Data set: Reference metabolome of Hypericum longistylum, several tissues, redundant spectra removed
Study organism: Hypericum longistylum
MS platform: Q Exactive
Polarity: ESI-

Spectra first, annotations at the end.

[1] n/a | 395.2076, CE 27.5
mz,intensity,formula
59.014,9,C2H3O2-
73.030,17,C3H5O2-
83.050,10,C5H7O-
85.066,13,C5H9O-
87.045,10,C4H7O2-
95.050,22,C6H7O-
99.045,10,C5H7O2-
109.030,11,C6H5O2-
111.045,22,C6H7O2-
113.061,16,C6H9O2-
127.040,17,C6H7O3-
151.040,9,C8H7O3-
153.092,11,C9H13O2-
179.071,22,C10H11O3-
193.087,15,C11H13O3-
197.082,43,C10H13O4-
221.082,55,C12H13O4-
239.092,26,C12H15O5-
267.030,38,
283.155,67,C15H23O5-
377.197,17,C21H29O6- (loss of H2O)
395.208,100,precursor
[2] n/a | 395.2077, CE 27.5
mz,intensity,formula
57.034,3,C3H5O-
59.014,2,C2H3O2-
85.030,2,C4H5O2-
85.066,2,C5H9O-
95.050,2,C6H7O-
111.045,4,C6H7O2-
111.082,2,C7H11O-
139.077,3,C8H11O2-
165.056,2,C9H9O3-
179.071,2,C10H11O3-
181.051,3,C9H9O4-
183.066,16,C9H11O4-
191.035,2,C10H7O4-
193.087,2,C11H13O3-
208.074,2,
234.090,3,C13H14O4-•
235.098,5,C13H15O4-
283.155,2,C15H23O5-
335.186,4,C19H27O5- (loss of C2H4O2)
377.197,21,C21H29O6- (loss of H2O)
378.200,3,
395.208,100,precursor
[3] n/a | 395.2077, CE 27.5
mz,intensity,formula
71.050,5,C4H7O-
73.029,5,C3H5O2-
85.066,5,C5H9O-
87.045,7,C4H7O2-
95.050,4,C6H7O-
99.045,4,C5H7O2-
109.030,7,C6H5O2-
111.045,12,C6H7O2-
127.040,6,C6H7O3-
151.040,4,C8H7O3-
152.048,4,
177.092,4,C11H13O2-
179.071,17,C10H11O3-
193.087,8,C11H13O3-
197.082,9,C10H13O4-
221.082,43,C12H13O4-
222.086,4,
224.069,9,C11H12O5-•
239.092,8,C12H15O5-
283.155,4,C15H23O5-
377.197,4,C21H29O6- (loss of H2O)
395.207,100,precursor
[4] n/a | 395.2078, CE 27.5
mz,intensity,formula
57.034,1,C3H5O-
59.014,2,C2H3O2-
70.004,1,
85.030,4,C4H5O2-
85.066,2,C5H9O-
87.045,1,C4H7O2-
95.050,3,C6H7O-
111.045,4,C6H7O2-
111.082,3,C7H11O-
113.025,2,C5H5O3-
113.061,2,C6H9O2-
139.077,5,C8H11O2-
155.072,2,C8H11O3-
165.056,2,C9H9O3-
181.051,2,C9H9O4-
183.066,28,C9H11O4-
184.070,1,
283.155,4,C15H23O5-
335.187,4,C19H27O5- (loss of C2H4O2)
377.197,20,C21H29O6- (loss of H2O)
378.200,2,
395.208,100,precursor
[5] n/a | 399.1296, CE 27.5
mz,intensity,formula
57.035,6,C3H5O-
81.035,2,
83.014,8,C4H3O2-
97.030,1,
107.014,1,
111.045,2,
121.030,4,
125.025,100,C6H5O3-
126.028,3,
139.041,3,
149.025,12,C8H5O3-
151.004,2,
167.035,6,C8H7O4-
179.036,2,
219.066,1,
237.077,15,C12H13O5-
238.080,1,
261.077,4,C14H13O5-
279.087,1,
287.078,4,
399.130,13,precursor

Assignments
1 (395.2076): The ion is C21H31O7-.
2 (395.2077): The ion is C21H31O7-.
3 (395.2077): The ion is C21H31O7-.
4 (395.2078): The ion is C21H31O7-.
5 (399.1296): C18H23O10-; most likely C18H24O10 as [M-H]-. No structure assigned. Class: Benzopyrans.
